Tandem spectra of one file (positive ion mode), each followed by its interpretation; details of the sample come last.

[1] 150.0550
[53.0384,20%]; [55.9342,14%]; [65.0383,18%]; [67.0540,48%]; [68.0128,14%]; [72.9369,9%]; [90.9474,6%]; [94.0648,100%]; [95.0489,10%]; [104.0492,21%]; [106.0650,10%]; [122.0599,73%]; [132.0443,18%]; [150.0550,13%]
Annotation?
Ion formula C8H8NO2+; adduct and structure open. Class: Pyridines and derivatives. Retention 139 s.
Peaks: 150.0550: C8H8NO2+ (precursor); 132.0443: C8H6NO+; 122.0599: C7H8NO+; 106.0650: C7H8N+; 104.0492: C7H6N+; 95.0489: C6H7O+; 94.0648: C6H8N+; 68.0128: C3H2NO+; 67.0540: C5H7+; 65.0383: C5H5+; 53.0384: C4H5+

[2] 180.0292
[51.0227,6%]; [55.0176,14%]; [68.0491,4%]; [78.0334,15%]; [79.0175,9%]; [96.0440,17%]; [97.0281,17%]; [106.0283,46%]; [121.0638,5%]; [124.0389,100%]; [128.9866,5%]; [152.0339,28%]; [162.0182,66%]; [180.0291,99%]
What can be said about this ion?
Likely formula C8H5NO4 ([M+H]+, ion C8H6NO4+). Retention 139 s.
Possible structures for C8H5NO4 [M+H]+ (probability): 4,5-dihydroxy-1H-indole-2,3-dione, O=C1Nc2ccc(O)c(O)c2C1=O, p=7%; 5,7-dihydroxy-1H-indole-2,3-dione, O=C1Nc2c(O)cc(O)cc2C1=O, p=4%; something else, p=89%
Peaks: 180.0291: C8H6NO4+ (precursor); 152.0339: C7H6NO3+; 124.0389: C6H6NO2+; 106.0283: C6H4NO+; 97.0281: C5H5O2+; 96.0440: C5H6NO+; 79.0175: C5H3O+; 78.0334: C5H4N+; 55.0176: C3H3O+; 51.0227: C4H3+

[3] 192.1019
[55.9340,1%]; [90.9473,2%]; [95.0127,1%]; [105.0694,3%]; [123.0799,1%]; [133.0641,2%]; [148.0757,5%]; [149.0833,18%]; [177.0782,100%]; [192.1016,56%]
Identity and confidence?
Ion formula C11H14NO2+; adduct and structure open. Retention 141 s.
Peaks: 192.1016: C11H14NO2+ (precursor); 177.0782: C10H11NO2+•; 149.0833: C9H11NO+•; 148.0757: C9H10NO+

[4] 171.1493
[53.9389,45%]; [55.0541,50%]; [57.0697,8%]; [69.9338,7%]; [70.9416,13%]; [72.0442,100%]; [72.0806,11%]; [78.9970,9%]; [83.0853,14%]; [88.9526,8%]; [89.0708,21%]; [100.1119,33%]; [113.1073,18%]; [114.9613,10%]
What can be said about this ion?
Likely formula C9H18N2O ([M+H]+, ion C9H19N2O+). Retention 141 s.
Possible structures for C9H18N2O [M+H]+ (probability): 3-Cyclohexyl-1,1-dimethylurea, CN(C)C(=O)NC1CCCCC1, p=34%; something else, p=66%
Peaks: 113.1073: C6H13N2+; 100.1119: C6H14N+; 89.0708: C3H9N2O+; 83.0853: C6H11+; 72.0806: C4H10N+; 72.0442: C3H6NO+; 57.0697: C4H9+; 55.0541: C4H7+

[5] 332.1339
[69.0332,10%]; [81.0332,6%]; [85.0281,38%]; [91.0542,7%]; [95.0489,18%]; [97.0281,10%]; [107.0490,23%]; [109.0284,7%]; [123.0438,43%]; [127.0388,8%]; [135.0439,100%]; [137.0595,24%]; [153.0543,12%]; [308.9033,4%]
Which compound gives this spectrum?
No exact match. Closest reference: 3-[4-[(2S,3R,4S,5S,6R)-3,4,5-trihydroxy-6-(hydroxymethyl)oxan-2-yl]oxyphenyl]prop-2-enoic acid, O=C(O)C=Cc1ccc(OC2OC(CO)C(O)C(O)C2O)cc1 ([M+NH4]+ 344.1340), shifted by -12.0000 (-C). So [M+NH4]+ of C14H18O8. The link is tentative. Retention 144 s.
Peaks: 135.0439: C8H7O2+; 127.0388: C6H7O3+; 123.0438: C7H7O2+; 109.0284: C6H5O2+; 107.0490: C7H7O+; 97.0281: C5H5O2+; 95.0489: C6H7O+; 91.0542: C7H7+; 85.0281: C4H5O2+; 81.0332: C5H5O+; 69.0332: C4H5O+

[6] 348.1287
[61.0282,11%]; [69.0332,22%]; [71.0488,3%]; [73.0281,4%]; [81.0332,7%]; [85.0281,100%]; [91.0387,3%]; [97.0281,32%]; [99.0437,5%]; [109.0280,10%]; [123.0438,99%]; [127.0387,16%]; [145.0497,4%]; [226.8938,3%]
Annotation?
Likely formula C14H18O9 ([M+NH4]+, ion C14H22NO9+). Class: Organooxygen compounds. Retention 144 s.
Possible structures for C14H18O9 [M+NH4]+ (probability): O=C(O)Cc1ccc(O)c(OC2OC(CO)C(O)C(O)C2O)c1, p=11%; O=C(O)Cc1ccc(O)cc1OC1OC(CO)C(O)C(O)C1O, p=11%; Phenylacetic acid + 2O, O-Hex, O=C(O)Cc1cc(O)ccc1OC1OC(CO)C(O)C(O)C1O, p=5%; O=C(O)Cc1ccc(OC2OC(CO)C(O)C(O)C2O)c(O)c1 (in silico), p=5%; something else, p=68%
Peaks: 145.0497: C6H9O4+; 127.0387: C6H7O3+; 123.0438: C7H7O2+; 109.0280: C6H5O2+; 99.0437: C5H7O2+; 97.0281: C5H5O2+; 85.0281: C4H5O2+; 81.0332: C5H5O+; 69.0332: C4H5O+; 61.0282: C2H5O2+

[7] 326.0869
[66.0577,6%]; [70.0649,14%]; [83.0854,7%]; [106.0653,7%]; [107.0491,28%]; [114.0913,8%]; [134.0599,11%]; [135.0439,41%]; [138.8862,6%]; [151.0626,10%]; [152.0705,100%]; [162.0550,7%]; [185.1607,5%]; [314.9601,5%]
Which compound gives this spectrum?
Tentative composition C14H16NO8+. Retention 145 s.
Peaks: 162.0550: C9H8NO2+; 152.0705: C8H10NO2+; 135.0439: C8H7O2+; 134.0599: C8H8NO+; 114.0913: C6H12NO+; 107.0491: C7H7O+; 106.0653: C7H8N+; 83.0854: C6H11+; 70.0649: C4H8N+

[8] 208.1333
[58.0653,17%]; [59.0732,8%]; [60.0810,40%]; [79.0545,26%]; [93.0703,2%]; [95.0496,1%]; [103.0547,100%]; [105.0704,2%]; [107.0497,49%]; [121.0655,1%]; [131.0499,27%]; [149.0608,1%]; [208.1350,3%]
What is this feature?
Ion formula C12H18NO2+; adduct and structure open. Retention 145 s.
Peaks: 208.1350: C12H18NO2+ (precursor); 107.0497: C7H7O+; 103.0547: C8H7+; 79.0545: C6H7+; 60.0810: C3H10N+; 58.0653: C3H8N+

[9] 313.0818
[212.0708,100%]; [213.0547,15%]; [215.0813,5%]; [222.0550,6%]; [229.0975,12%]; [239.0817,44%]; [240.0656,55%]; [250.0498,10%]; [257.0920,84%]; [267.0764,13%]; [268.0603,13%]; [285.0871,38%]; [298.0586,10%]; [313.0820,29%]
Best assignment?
Likely formula C16H12N2O5 ([M+H]+, ion C16H13N2O5+). Retention 148 s.
Peaks: 313.0820: C16H13N2O5+ (precursor); 285.0871: C15H13N2O4+; 268.0603: C15H10NO4+; 267.0764: C15H11N2O3+; 257.0920: C14H13N2O3+; 250.0498: C15H8NO3+; 240.0656: C14H10NO3+; 239.0817: C14H11N2O2+; 229.0975: C13H13N2O2+; 222.0550: C14H8NO2+; 215.0813: C12H11N2O2+; 213.0547: C13H9O3+; 212.0708: C13H10NO2+

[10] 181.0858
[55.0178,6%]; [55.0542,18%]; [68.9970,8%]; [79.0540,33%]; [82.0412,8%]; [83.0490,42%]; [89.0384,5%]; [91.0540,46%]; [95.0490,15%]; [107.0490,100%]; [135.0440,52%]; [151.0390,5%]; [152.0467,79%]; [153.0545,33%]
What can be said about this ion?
Ion formula C10H13O3+; adduct and structure open. Retention 149 s.
Peaks: 153.0545: C8H9O3+; 152.0467: C8H8O3+•; 151.0390: C8H7O3+; 135.0440: C8H7O2+; 107.0490: C7H7O+; 95.0490: C6H7O+; 91.0540: C7H7+; 89.0384: C7H5+; 83.0490: C5H7O+; 79.0540: C6H7+; 68.9970: C3HO2+; 55.0542: C4H7+; 55.0178: C3H3O+

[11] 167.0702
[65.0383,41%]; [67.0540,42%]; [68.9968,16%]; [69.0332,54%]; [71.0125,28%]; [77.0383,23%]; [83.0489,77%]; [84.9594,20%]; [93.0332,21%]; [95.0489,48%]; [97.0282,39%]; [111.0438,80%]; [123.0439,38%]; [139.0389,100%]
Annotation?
Likely formula C9H10O3 ([M+H]+, ion C9H11O3+). Retention 149 s.
Peaks: 139.0389: C7H7O3+; 123.0439: C7H7O2+; 111.0438: C6H7O2+; 97.0282: C5H5O2+; 95.0489: C6H7O+; 93.0332: C6H5O+; 83.0489: C5H7O+; 77.0383: C6H5+; 71.0125: C3H3O2+; 69.0332: C4H5O+; 68.9968: C3HO2+; 67.0540: C5H7+; 65.0383: C5H5+

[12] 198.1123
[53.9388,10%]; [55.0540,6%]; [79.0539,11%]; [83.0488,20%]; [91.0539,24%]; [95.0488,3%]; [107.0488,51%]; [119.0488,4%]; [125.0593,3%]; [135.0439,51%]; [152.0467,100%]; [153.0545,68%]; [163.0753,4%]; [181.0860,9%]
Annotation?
Ion formula C10H16NO3+; adduct and structure open. Class: Phenols. Retention 149 s.
Peaks: 181.0860: C10H13O3+; 153.0545: C8H9O3+; 152.0467: C8H8O3+•; 135.0439: C8H7O2+; 107.0488: C7H7O+; 91.0539: C7H7+; 83.0488: C5H7O+; 79.0539: C6H7+; 55.0540: C4H7+

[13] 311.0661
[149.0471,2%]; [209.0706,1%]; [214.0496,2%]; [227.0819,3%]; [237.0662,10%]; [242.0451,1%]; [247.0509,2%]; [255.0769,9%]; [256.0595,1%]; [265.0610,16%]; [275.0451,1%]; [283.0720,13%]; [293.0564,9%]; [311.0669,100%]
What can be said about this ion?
Likely formula C16H10N2O5 ([M+H]+, ion C16H11N2O5+). Retention 152 s.
Peaks: 311.0669: C16H11N2O5+ (precursor); 265.0610: C15H9N2O3+; 256.0595: C14H10NO4+; 255.0769: C14H11N2O3+; 242.0451: C13H8NO4+; 237.0662: C14H9N2O2+; 227.0819: C13H11N2O2+; 214.0496: C12H8NO3+; 209.0706: C13H9N2O+; 149.0471: C8H7NO2+•

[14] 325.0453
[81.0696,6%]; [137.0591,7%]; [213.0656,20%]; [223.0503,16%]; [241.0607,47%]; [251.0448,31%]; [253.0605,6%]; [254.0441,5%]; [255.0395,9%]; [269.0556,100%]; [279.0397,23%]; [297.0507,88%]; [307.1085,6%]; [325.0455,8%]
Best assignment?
Tentative composition C16H9N2O6+. Retention 152 s.
Peaks: 325.0455: C16H9N2O6+ (precursor); 297.0507: C15H9N2O5+; 269.0556: C14H9N2O4+; 255.0395: C13H7N2O4+; 254.0441: C14H8NO4+; 253.0605: C14H9N2O3+; 241.0607: C13H9N2O3+; 223.0503: C13H7N2O2+

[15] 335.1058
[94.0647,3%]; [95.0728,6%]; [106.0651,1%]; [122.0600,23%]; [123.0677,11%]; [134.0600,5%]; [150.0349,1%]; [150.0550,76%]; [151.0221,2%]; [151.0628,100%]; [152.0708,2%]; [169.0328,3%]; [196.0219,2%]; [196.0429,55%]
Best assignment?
Formula C16H18N2O4S ([M+H]+), rings plus double bonds: 9. No structure assigned. Retention 154 s.
Peaks: 196.0429: C9H10NO2S+; 151.0628: C8H9NO2+•; 150.0550: C8H8NO2+; 134.0600: C8H8NO+; 123.0677: C7H9NO+•; 122.0600: C7H8NO+

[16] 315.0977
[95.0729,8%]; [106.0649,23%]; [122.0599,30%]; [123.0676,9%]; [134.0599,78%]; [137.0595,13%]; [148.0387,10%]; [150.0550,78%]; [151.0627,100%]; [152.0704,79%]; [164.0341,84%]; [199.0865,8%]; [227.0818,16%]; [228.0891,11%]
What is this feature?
Tentative composition C16H15N2O5+. This ion alone may not settle the call. Retention 155 s.
Peaks: 228.0891: C13H12N2O2+•; 227.0818: C13H11N2O2+; 199.0865: C12H11N2O+; 164.0341: C8H6NO3+; 152.0704: C8H10NO2+; 151.0627: C8H9NO2+•; 150.0550: C8H8NO2+; 148.0387: C8H6NO2+; 137.0595: C8H9O2+; 134.0599: C8H8NO+; 122.0599: C7H8NO+; 106.0649: C7H8N+

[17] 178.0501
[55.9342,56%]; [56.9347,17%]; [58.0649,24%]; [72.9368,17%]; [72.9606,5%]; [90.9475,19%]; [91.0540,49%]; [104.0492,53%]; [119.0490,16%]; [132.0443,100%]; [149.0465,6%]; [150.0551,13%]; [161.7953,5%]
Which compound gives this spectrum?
Ion formula C9H8NO3+; adduct and structure open. Retention 156 s.
Peaks: 150.0551: C8H8NO2+; 132.0443: C8H6NO+; 119.0490: C8H7O+; 104.0492: C7H6N+; 91.0540: C7H7+

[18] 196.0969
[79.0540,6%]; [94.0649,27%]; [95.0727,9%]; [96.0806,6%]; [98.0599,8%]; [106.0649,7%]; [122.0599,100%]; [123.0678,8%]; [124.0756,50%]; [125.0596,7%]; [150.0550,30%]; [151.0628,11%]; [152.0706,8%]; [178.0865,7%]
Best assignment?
Ion formula C10H14NO3+; adduct and structure open. Retention 161 s.
Possible structures for C10H13NO3 [M+H]+ (probability): 1-ethoxy-6-methyl-1,3-dihydrofuro[3,4-c]pyridin-7-ol, CCOC1OCc2cnc(C)c(O)c21, p=10%; something else, p=90%
Peaks: 178.0865: C10H12NO2+; 152.0706: C8H10NO2+; 151.0628: C8H9NO2+•; 150.0550: C8H8NO2+; 125.0596: C7H9O2+; 124.0756: C7H10NO+; 122.0599: C7H8NO+; 106.0649: C7H8N+; 98.0599: C5H8NO+; 96.0806: C6H10N+; 94.0649: C6H8N+; 79.0540: C6H7+

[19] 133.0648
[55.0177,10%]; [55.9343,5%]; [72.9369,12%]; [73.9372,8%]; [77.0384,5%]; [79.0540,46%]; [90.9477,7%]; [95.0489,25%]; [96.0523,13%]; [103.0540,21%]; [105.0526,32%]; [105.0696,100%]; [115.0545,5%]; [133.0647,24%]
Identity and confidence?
Ion formula C9H9O+; adduct and structure open. Retention 165 s.
Possible structures for C9H8O [M+H]+ (probability): 6-methyl-1-benzofuran, Cc1ccc2ccoc2c1, p=4%; 4-Methylbenzofuran, Cc1cccc2occc12, p=3%; 5-methyl-1-benzofuran, Cc1ccc2occc2c1, p=3%; something else, p=90%
Peaks: 133.0647: C9H9O+ (precursor); 115.0545: C9H7+; 105.0696: C8H9+; 103.0540: C8H7+; 95.0489: C6H7O+; 79.0540: C6H7+; 77.0384: C6H5+; 55.0177: C3H3O+

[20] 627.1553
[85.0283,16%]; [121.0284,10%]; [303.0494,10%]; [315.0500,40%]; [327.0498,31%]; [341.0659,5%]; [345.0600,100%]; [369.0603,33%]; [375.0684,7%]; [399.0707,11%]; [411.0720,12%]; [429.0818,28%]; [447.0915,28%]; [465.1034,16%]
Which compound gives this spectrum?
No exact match. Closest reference: Vitexin 2''-O-beta-D-glucoside, O=c1cc(-c2ccc(O)cc2)oc2c(C3OC(CO)C(O)C(O)C3OC3OC(CO)C(O)C(O)C3O)c(O)cc(O)c12 ([M+H]+ 595.1657), shifted by +31.9898 (+O2). Ion C27H31O17+, neutral C27H30O17. Most simply two more oxygens, position undetermined. The formula is firmer than the structure. Retention 166 s.
Peaks: 465.1034: C21H21O12+; 447.0915: C21H19O11+; 429.0818: C21H17O10+; 399.0707: C20H15O9+; 369.0603: C19H13O8+; 345.0600: C17H13O8+; 341.0659: C18H13O7+; 327.0498: C17H11O7+; 315.0500: C16H11O7+; 303.0494: C15H11O7+; 121.0284: C7H5O2+; 85.0283: C4H5O2+

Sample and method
Organism: Piper
Mass spectrometer: Orbitrap ID-X
Preparation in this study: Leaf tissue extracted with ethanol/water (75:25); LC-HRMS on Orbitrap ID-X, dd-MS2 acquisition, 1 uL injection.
Sample metadata: method: LC-HRMS Orbitrap ID-X, dd-MS2, 1 uL injection; extract: ethanol/water 75:25; material: leaf
Data set: Piper Plants LC-HRMS Screening
